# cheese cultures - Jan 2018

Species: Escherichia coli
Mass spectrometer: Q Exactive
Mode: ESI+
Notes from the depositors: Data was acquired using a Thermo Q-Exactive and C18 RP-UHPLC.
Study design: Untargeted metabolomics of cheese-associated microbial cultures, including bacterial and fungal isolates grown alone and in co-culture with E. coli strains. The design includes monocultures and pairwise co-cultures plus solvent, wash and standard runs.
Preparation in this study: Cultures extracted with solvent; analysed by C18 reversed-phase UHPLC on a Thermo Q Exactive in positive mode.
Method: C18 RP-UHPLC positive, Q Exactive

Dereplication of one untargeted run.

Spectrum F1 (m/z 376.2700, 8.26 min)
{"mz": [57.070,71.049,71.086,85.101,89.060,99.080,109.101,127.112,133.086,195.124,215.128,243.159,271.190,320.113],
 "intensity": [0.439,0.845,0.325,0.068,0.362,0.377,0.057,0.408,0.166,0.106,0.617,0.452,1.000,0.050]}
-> Tentative composition C19H38NO6+.
Peak assignments: m/z 271.190 C15H27O4+; m/z 243.159 C13H23O4+; m/z 215.128 C11H19O4+; m/z 195.124 C8H19O5+; m/z 133.086 C6H13O3+; m/z 127.112 C8H15O+; m/z 109.101 C8H13+; m/z 99.080 C6H11O+; m/z 89.060 C4H9O2+; m/z 85.101 C6H13+; m/z 71.086 C5H11+; m/z 71.049 C4H7O+; m/z 57.070 C4H9+

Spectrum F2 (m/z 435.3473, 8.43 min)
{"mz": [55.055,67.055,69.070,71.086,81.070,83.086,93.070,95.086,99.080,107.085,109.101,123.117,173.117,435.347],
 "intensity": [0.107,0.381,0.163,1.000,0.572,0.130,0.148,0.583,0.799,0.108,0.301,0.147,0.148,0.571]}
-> The ion is C27H47O4+. (p = 0.99).
Peak assignments: m/z 435.347 C27H47O4+ precursor; m/z 173.117 C9H17O3+; m/z 123.117 C9H15+; m/z 109.101 C8H13+; m/z 107.085 C8H11+; m/z 99.080 C6H11O+; m/z 95.086 C7H11+; m/z 93.070 C7H9+; m/z 83.086 C6H11+; m/z 81.070 C6H9+; m/z 71.086 C5H11+; m/z 69.070 C5H9+; m/z 67.055 C5H7+; m/z 55.055 C4H7+

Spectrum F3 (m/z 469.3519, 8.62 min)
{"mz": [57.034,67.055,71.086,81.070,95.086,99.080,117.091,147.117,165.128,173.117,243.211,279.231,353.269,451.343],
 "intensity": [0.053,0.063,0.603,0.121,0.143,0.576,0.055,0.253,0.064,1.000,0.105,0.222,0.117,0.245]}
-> Tentative composition C27H49O6+. (p = 0.80).
Peak assignments: m/z 451.343 C27H47O5+ (H2O lost); m/z 353.269 C21H37O4+; m/z 279.231 C18H31O2+; m/z 243.211 C18H27+; m/z 173.117 C9H17O3+; m/z 165.128 C11H17O+; m/z 147.117 C11H15+; m/z 117.091 C6H13O2+; m/z 99.080 C6H11O+; m/z 95.086 C7H11+; m/z 81.070 C6H9+; m/z 71.086 C5H11+; m/z 67.055 C5H7+; m/z 57.034 C3H5O+

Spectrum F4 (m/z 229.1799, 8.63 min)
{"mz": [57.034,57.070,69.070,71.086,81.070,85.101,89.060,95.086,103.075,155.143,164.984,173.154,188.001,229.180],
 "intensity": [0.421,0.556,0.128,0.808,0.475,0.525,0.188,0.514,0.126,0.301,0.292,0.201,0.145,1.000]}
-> [M+H-H2O]+ of MG 10:0, C13H26O4. (p = 0.96).
Peak assignments: m/z 229.180 C13H25O3+ precursor; m/z 173.154 C10H21O2+ (C3H4O lost); m/z 155.143 C10H19O+ (C3H6O2 lost); m/z 103.075 C5H11O2+; m/z 95.086 C7H11+; m/z 85.101 C6H13+; m/z 81.070 C6H9+; m/z 71.086 C5H11+; m/z 69.070 C5H9+; m/z 57.070 C4H9+; m/z 57.034 C3H5O+

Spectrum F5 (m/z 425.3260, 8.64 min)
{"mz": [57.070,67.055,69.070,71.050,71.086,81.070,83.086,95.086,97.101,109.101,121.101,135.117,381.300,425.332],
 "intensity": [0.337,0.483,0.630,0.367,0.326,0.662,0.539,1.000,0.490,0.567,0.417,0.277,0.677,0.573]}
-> No annotation.

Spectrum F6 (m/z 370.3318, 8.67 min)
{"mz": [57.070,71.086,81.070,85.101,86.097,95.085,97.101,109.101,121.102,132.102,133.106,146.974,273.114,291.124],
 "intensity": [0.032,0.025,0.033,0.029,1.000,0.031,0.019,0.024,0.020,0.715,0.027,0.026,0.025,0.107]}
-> Likely formula C22H43NO3 ([M+H]+, ion C22H44NO3+). Likely class: Carboxylic acids and derivatives. (p = 0.98).
Candidates for C22H43NO3 [M+H]+, with the chance of each: 30% Leu-C16:0, CCCCCCCCCCCCCCCC(=O)NC(CC(C)C)C(=O)O; 9% N-Palmitoyl isoleucine, CCCCCCCCCCCCCCCC(=O)NC(C(=O)O)C(C)CC; 61% not listed
Peak assignments: m/z 132.102 C6H14NO2+; m/z 86.097 C5H12N+

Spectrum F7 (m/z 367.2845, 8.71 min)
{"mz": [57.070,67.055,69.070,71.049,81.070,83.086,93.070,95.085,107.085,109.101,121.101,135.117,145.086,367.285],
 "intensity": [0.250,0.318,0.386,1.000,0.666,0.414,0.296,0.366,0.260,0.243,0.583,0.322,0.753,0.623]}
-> The ion is C22H39O4+. (p = 0.98).
Peak assignments: m/z 367.285 C22H39O4+ precursor; m/z 145.086 C7H13O3+; m/z 135.117 C10H15+; m/z 121.101 C9H13+; m/z 109.101 C8H13+; m/z 107.085 C8H11+; m/z 95.085 C7H11+; m/z 93.070 C7H9+; m/z 83.086 C6H11+; m/z 81.070 C6H9+; m/z 71.049 C4H7O+; m/z 69.070 C5H9+; m/z 67.055 C5H7+; m/z 57.070 C4H9+

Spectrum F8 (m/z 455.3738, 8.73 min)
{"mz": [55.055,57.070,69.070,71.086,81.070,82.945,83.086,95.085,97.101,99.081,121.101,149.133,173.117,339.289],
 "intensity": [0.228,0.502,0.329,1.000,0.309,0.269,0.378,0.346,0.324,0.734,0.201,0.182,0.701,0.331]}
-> Tentative composition C27H51O5+.
Peak assignments: m/z 339.289 C21H39O3+; m/z 173.117 C9H17O3+; m/z 149.133 C11H17+; m/z 121.101 C9H13+; m/z 99.081 C6H11O+; m/z 97.101 C7H13+; m/z 95.085 C7H11+; m/z 83.086 C6H11+; m/z 81.070 C6H9+; m/z 71.086 C5H11+; m/z 69.070 C5H9+; m/z 57.070 C4H9+; m/z 55.055 C4H7+
